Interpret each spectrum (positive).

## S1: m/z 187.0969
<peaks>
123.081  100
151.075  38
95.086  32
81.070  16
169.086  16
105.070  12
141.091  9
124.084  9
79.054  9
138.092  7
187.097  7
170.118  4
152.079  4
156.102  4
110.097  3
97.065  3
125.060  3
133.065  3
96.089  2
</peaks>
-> The ion is C9H15O4+. Retention time: 2.2 min.

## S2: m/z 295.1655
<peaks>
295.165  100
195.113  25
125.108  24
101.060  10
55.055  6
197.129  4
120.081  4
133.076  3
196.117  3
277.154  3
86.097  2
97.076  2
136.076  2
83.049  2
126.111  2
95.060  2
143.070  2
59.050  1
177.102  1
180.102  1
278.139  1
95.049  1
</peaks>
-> Main product ions: 195.113 C10H15N2O2+, 125.108 C7H13N2+, 101.060 C5H9O2+, 55.055 C4H7+. The ion is C15H23N2O4+. Retention time: 2.2 min.

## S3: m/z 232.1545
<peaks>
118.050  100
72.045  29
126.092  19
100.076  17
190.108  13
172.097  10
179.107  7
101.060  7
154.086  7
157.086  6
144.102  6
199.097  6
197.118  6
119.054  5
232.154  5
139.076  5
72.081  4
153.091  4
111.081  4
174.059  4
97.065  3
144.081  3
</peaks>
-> The ion is C11H22NO4+. Retention time: 2.0 min.

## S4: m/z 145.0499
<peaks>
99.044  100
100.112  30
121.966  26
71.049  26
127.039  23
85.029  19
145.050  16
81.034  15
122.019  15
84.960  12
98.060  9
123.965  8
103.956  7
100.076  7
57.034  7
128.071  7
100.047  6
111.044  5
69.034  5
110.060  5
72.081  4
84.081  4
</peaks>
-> The ion is C6H9O4+. Retention time: 2.2 min.

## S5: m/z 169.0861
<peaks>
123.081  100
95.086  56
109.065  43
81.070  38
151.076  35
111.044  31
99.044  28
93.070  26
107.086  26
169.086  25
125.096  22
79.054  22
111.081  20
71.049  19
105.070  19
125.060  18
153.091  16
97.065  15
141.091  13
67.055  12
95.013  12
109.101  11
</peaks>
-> Peaks explained: 123.081 C8H11O+, 95.086 C7H11+. The ion is C9H13O3+. Retention time: 2.3 min.

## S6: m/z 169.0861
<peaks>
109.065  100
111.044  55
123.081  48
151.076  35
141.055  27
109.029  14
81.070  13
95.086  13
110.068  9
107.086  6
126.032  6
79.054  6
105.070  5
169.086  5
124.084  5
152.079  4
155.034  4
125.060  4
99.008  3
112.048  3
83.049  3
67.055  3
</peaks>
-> Fragment formulas: 151.076 C9H11O2+, 141.055 C7H9O3+, 123.081 C8H11O+, 111.044 C6H7O2+, 109.065 C7H9O+, 109.029 C6H5O2+. The ion is C9H13O3+. Retention time: 1.8 min.
Chance of each structure for C9H12O3 [M+H]+: 3-methyl-2-(3-oxobutyl)-2H-furan-5-one, CC(=O)CCC1OC(=O)C=C1C 0.18 | Epoxyoxophorone, CC1(C)CC(=O)C2OC2(C)C1=O 0.04 | 2-(3-oxobutyl)cyclopentane-1,3-dione, CC(=O)CCC1C(=O)CCC1=O 0.03 | CC(=O)CCC1=C(C)COC1=O (in silico) 0.03 | other 0.72

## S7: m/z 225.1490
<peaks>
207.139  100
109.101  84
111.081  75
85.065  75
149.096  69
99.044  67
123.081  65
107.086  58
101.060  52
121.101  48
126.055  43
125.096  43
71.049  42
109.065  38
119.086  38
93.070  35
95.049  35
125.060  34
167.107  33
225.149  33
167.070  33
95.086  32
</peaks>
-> The ion is C13H21O3+. Retention time: 2.1 min.

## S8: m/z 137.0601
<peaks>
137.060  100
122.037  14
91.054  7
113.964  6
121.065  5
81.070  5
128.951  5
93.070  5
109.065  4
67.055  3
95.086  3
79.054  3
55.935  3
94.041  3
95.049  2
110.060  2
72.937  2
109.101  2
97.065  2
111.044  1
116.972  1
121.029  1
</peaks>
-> The ion is C8H9O2+. Retention time: 1.9 min.

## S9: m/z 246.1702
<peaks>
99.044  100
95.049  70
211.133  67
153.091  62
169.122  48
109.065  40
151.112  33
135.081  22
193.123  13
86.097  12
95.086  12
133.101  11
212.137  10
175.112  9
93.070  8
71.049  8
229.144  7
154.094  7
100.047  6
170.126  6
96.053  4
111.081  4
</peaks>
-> Peaks explained: 211.133 C12H19O3+, 153.091 C9H13O2+, 99.044 C5H7O2+, 95.049 C6H7O+. The ion is C12H24NO4+. Retention time: 2.3 min.

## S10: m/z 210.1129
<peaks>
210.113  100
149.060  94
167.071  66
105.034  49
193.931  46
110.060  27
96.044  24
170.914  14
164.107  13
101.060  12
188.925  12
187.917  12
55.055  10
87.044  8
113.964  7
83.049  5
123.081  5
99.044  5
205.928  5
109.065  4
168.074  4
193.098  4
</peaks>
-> The ion is C11H16NO3+. Retention time: 1.7 min.

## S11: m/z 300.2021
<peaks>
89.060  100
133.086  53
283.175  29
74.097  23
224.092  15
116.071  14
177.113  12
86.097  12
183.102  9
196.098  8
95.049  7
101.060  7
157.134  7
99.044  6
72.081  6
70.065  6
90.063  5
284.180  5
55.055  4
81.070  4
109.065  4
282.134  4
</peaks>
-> The ion is C12H30NO7+. Likely class: Organooxygen compounds. Retention time: 2.1 min.

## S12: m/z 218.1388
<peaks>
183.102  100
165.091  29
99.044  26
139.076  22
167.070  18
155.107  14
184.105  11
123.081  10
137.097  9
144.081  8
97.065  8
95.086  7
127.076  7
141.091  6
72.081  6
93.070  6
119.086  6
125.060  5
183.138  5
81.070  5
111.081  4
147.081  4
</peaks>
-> The ion is C10H20NO4+. Retention time: 2.0 min.

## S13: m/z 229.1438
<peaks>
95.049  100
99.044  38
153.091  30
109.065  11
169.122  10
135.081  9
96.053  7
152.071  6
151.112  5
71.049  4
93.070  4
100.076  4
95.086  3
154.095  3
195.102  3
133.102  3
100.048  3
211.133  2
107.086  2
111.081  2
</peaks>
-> Fragment formulas: 99.044 C5H7O2+, 95.049 C6H7O+. Ion C12H21O4+, likely [M+H]+ of C12H20O4; structure open. Retention time: 2.1 min.

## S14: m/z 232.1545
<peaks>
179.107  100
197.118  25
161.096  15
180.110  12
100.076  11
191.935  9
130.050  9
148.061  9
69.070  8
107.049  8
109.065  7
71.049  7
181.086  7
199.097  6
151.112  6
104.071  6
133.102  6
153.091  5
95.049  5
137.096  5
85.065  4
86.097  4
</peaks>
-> The ion is C11H22NO4+. Retention time: 1.7 min.

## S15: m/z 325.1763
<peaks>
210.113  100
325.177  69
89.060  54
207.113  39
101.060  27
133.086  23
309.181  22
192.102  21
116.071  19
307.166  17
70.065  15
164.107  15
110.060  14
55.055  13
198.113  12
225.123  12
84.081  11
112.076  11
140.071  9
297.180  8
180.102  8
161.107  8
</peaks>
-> Best ion formula, uncertain: C16H25N2O5+. Another ion of the same compound would help confirm this. Retention time: 2.3 min.

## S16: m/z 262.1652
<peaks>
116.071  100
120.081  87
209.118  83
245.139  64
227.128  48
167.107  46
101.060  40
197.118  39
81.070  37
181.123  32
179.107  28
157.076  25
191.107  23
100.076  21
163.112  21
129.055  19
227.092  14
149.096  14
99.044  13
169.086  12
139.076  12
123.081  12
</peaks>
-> Peaks explained: 245.139 C12H21O5+, 227.128 C12H19O4+, 209.118 C12H17O3+, 197.118 C11H17O3+, 167.107 C10H15O2+, 101.060 C5H9O2+. The ion is C12H24NO5+. Retention time: 2.1 min.

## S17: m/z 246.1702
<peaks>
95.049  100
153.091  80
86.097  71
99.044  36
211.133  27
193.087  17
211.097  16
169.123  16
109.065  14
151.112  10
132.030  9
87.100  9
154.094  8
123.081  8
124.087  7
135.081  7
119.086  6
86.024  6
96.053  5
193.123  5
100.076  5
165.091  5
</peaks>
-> The ion is C12H24NO4+. Retention time: 2.1 min.

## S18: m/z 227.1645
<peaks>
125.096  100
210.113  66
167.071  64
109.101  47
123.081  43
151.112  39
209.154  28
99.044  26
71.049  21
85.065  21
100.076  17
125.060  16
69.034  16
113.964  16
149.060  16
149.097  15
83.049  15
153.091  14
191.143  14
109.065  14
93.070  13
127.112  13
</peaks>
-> Ion C13H23O3+, likely [M+H]+ of C13H22O3; structure open. Retention time: 1.8 min.

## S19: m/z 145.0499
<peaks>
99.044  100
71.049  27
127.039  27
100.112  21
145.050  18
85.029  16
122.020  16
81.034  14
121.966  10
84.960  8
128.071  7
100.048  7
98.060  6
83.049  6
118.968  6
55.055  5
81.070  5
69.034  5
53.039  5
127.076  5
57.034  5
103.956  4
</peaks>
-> The ion is C6H9O4+. Retention time: 1.8 min.

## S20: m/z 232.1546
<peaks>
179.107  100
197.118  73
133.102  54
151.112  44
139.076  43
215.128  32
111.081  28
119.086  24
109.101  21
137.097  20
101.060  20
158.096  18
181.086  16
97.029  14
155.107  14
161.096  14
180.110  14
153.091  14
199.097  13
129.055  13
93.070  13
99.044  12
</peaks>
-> The ion is C11H22NO4+. Retention time: 2.4 min.

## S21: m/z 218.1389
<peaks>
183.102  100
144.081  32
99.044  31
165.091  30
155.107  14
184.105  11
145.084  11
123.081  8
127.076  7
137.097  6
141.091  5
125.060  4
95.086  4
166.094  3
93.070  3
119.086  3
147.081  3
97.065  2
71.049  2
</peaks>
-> Fragments: 183.102 C10H15O3+, 165.091 C10H13O2+, 99.044 C5H7O2+. Ion C10H20NO4+, likely [M+NH4]+ of C10H16O4; structure open. Retention time: 1.9 min.
Chance of each structure for C10H16O4 [M+NH4]+: 6,9-dioxo-decanoic acid, CC(=O)CCC(=O)CCCCC(=O)O 0.17 | other 0.83

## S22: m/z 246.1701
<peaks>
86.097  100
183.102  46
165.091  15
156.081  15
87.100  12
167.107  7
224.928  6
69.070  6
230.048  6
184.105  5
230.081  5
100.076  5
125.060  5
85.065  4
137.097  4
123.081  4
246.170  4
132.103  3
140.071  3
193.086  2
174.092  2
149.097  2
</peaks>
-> Fragment formulas: 183.102 C10H15O3+, 86.097 C5H12N+. The ion is C12H24NO4+. Retention time: 1.7 min.

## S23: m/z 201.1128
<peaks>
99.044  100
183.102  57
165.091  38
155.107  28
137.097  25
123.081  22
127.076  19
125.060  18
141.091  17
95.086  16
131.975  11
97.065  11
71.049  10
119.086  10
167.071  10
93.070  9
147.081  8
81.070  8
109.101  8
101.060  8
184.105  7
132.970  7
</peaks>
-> Ion C10H17O4+, likely [M+H]+ of C10H16O4; structure open. Retention time: 1.8 min.
Chance of each structure for C10H16O4 [M+H]+: 6,9-dioxo-decanoic acid, CC(=O)CCC(=O)CCCCC(=O)O 0.31 | other 0.69

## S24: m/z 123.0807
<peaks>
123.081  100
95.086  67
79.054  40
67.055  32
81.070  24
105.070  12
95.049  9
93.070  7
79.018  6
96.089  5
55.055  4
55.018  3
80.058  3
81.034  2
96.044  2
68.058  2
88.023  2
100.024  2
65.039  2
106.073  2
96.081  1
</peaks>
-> The ion is C8H11O+. Retention time: 2.2 min.

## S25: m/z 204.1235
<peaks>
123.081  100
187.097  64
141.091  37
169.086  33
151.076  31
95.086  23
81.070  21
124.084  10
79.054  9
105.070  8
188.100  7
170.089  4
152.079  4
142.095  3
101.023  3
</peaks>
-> Ion C9H18NO4+, likely [M+NH4]+ of C9H14O4; structure open. Retention time: 2.4 min.

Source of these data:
Sample origin: Homo sapiens
Instrument: Q Exactive
Study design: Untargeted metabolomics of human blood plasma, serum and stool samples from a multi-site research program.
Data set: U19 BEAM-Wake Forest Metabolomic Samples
Tags: Serum, Plasma, Fecal
Repository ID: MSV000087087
